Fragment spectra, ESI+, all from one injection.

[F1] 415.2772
peak(152.063, 19)
peak(153.069, 8)
peak(165.070, 22) C13H9+
peak(167.085, 100) C13H11+
peak(168.088, 20)
ID: Best structure, with high confidence: 1-[2-(benzhydryloxy)ethyl]-4-(3-phenylpropyl)piperazine, c1ccc(CCCN2CCN(CCOC(c3ccccc3)c3ccccc3)CC2)cc1 (C28H34N2O, [M+H]+). Class: Benzene and substituted derivatives. Estimated probability 0.97. Observed at 264 s.
Candidates for C28H34N2O [M+H]+, with the chance of each: 0.97 1-[2-(benzhydryloxy)ethyl]-4-(3-phenylpropyl)piperazine, c1ccc(CCCN2CCN(CCOC(c3ccccc3)c3ccccc3)CC2)cc1; 0.03 other

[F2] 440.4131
peak(95.086, 6) C7H11+
peak(102.092, 30) C5H12NO+
peak(103.091, 6)
peak(123.115, 7) C9H15+
peak(128.104, 4)
peak(283.263, 100) C18H35O2+
peak(284.266, 25)
peak(300.290, 10) C18H38NO2+
peak(340.318, 82) C21H42NO2+
peak(341.323, 10)
peak(440.411, 10) C27H54NO3+ precursor
ID: Likely formula C27H53NO3 ([M+H]+, ion C27H54NO3+). Class: Fatty Acyls. Estimated probability 0.94. Observed at 359 s.
Candidates for C27H53NO3 [M+H]+, with the chance of each: 0.21 CCCCCCCCCCCCCCCC(=O)OCCN1C(C)(C)CC(O)CC1(C)C (in silico); 0.79 other

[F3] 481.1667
peak(100.950, 11)
peak(122.001, 11) C3H5ClNO2+
peak(122.959, 11)
peak(124.005, 16)
peak(140.000, 10)
peak(158.189, 100) C10H24N+
peak(159.190, 14)
peak(166.880, 11)
peak(170.026, 12)
peak(172.958, 53)
peak(174.007, 12)
peak(174.951, 56) C2HClN2NaO4+
peak(175.116, 11)
peak(175.952, 22)
peak(190.083, 11) C9H13NNaO2+
peak(214.070, 11)
peak(243.078, 11)
peak(259.100, 12)
peak(267.077, 10)
peak(285.141, 10)
peak(298.692, 12)
peak(323.981, 44) C12H9Cl2NNaO4+
peak(325.179, 24)
peak(325.979, 20)
peak(343.186, 31)
peak(344.188, 14)
peak(479.124, 13)
peak(481.160, 36) C22H32Cl2N2NaO4+ precursor
ID: Best structure, with high confidence: Lorglumide, CCCCCN(CCCCC)C(=O)C(CCC(=O)O)NC(=O)c1ccc(Cl)c(Cl)c1 (C22H32Cl2N2O4, [M+Na]+). Class: Carboxylic acids and derivatives. Another ion of the same compound would help confirm this. Estimated probability 0.91. Observed at 365 s.

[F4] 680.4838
peak(251.046, 4)
peak(307.107, 6)
peak(327.075, 14) C18H16O4P+
peak(383.138, 38) C22H24O4P+
peak(384.141, 5)
peak(439.201, 72) C26H32O4P+
peak(440.205, 27)
peak(441.212, 7)
peak(495.263, 100) C30H40O4P+
peak(496.266, 28)
peak(497.272, 6)
peak(551.325, 63) C34H48O4P+
peak(552.325, 28) C33H47NO4P+
peak(553.333, 4)
peak(607.388, 61) C38H56O4P+
peak(608.393, 22)
peak(609.399, 8)
peak(663.450, 14) C42H64O4P+
peak(664.457, 5)
ID: Ion formula C42H67NO4P+; adduct and structure open. Class: Organic phosphoric acids and derivatives. Estimated probability 0.94. Observed at 490 s.

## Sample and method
Acquired on: maXis
Run type: standard
Dose: 10 µM
Extract: methanol
Data set: NIH Pharmacologically Active Library
